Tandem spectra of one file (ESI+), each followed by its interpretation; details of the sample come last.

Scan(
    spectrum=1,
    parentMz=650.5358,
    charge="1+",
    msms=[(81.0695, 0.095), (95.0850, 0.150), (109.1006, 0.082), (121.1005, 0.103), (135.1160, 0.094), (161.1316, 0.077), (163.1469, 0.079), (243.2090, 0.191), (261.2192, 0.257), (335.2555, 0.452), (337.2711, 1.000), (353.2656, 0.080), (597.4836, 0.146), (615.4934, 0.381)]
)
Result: C39H72NO6+; most likely C39H68O6 as [M+NH4]+. No structure assigned. Likely class: Glycerolipids. Estimated probability 0.98. RT 567 s. Energy setting: 27.
Peaks:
  m/z 615.4934 C39H67O5+ (loss of H2O + NH3)
  m/z 597.4836 C39H65O4+ (loss of 2 H2O + NH3)
  m/z 353.2656 C21H37O4+
  m/z 337.2711 C21H37O3+
  m/z 335.2555 C21H35O3+
  m/z 261.2192 C18H29O+
  m/z 243.2090 C18H27+
  m/z 163.1469 C12H19+
  m/z 161.1316 C12H17+
  m/z 135.1160 C10H15+
  m/z 121.1005 C9H13+
  m/z 109.1006 C8H13+
  m/z 95.0850 C7H11+
  m/z 81.0695 C6H9+

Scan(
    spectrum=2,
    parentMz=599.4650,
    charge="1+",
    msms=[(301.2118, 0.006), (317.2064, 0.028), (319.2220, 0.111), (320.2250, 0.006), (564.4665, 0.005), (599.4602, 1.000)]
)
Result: C36H64NaO5+; most likely C36H64O5 as [M+Na]+. No structure assigned. This ion alone may not settle the call. Estimated probability 0.90. RT 572 s. Energy setting: 27.
Peaks:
  m/z 599.4602 precursor
  m/z 319.2220 C18H32NaO3+
  m/z 317.2064 C18H30NaO3+
  m/z 301.2118 C18H30NaO2+

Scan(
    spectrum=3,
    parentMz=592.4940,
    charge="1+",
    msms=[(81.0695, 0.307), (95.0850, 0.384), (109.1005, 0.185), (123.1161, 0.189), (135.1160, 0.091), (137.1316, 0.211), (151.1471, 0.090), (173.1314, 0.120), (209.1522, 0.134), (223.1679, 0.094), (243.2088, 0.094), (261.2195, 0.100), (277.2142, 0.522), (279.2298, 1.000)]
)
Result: C36H66NO5+; most likely C36H62O5 as [M+NH4]+. No structure assigned. Estimated probability 0.85. RT 567 s. Energy setting: 27.
Peaks:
  m/z 279.2298 C18H31O2+
  m/z 277.2142 C18H29O2+
  m/z 261.2195 C18H29O+
  m/z 243.2088 C18H27+
  m/z 223.1679 C14H23O2+
  m/z 209.1522 C13H21O2+
  m/z 173.1314 C13H17+
  m/z 151.1471 C11H19+
  m/z 137.1316 C10H17+
  m/z 135.1160 C10H15+
  m/z 123.1161 C9H15+
  m/z 109.1005 C8H13+
  m/z 95.0850 C7H11+
  m/z 81.0695 C6H9+

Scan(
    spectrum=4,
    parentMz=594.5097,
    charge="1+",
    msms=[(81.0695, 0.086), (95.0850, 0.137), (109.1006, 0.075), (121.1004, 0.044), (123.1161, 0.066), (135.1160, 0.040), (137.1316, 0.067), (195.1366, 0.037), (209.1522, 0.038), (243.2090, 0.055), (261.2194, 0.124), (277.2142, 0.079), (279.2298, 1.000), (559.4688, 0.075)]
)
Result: C36H68NO5+; most likely C36H64O5 as [M+NH4]+. No structure assigned. Likely class: Fatty Acyls. Estimated probability 0.97. RT 572 s. Energy setting: 27.
Peaks:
  m/z 559.4688 C36H63O4+ (loss of H2O + NH3)
  m/z 279.2298 C18H31O2+
  m/z 277.2142 C18H29O2+
  m/z 261.2194 C18H29O+
  m/z 243.2090 C18H27+
  m/z 137.1316 C10H17+
  m/z 123.1161 C9H15+
  m/z 121.1004 C9H13+
  m/z 109.1006 C8H13+
  m/z 95.0850 C7H11+
  m/z 81.0695 C6H9+

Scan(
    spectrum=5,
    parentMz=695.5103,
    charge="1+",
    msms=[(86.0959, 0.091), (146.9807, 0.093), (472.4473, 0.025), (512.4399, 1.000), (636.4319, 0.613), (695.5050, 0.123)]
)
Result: [M+Na]+ of SM 32:2;O2, C37H73N2O6P. Estimated probability 0.92. RT 569 s. Energy setting: 27.
Peaks:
  m/z 695.5050 precursor
  m/z 636.4319 C34H64NNaO6P+ (loss of C3H9N)
  m/z 512.4399 C32H59NNaO2+
  m/z 146.9807 C2H5NaO4P+
  m/z 86.0959 C5H12N+

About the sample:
Source: Helicoverpa armigera
Mass spectrometer: Thermo Fusion Tribrid Orbitrap
Study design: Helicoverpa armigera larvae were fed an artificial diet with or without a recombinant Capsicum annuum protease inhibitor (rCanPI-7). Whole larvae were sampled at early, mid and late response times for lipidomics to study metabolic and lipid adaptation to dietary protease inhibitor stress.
Medium: artificial diet
Time: late response (48 h)
Treatment: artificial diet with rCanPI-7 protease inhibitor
Method: positive mode
Material: whole larvae
Project: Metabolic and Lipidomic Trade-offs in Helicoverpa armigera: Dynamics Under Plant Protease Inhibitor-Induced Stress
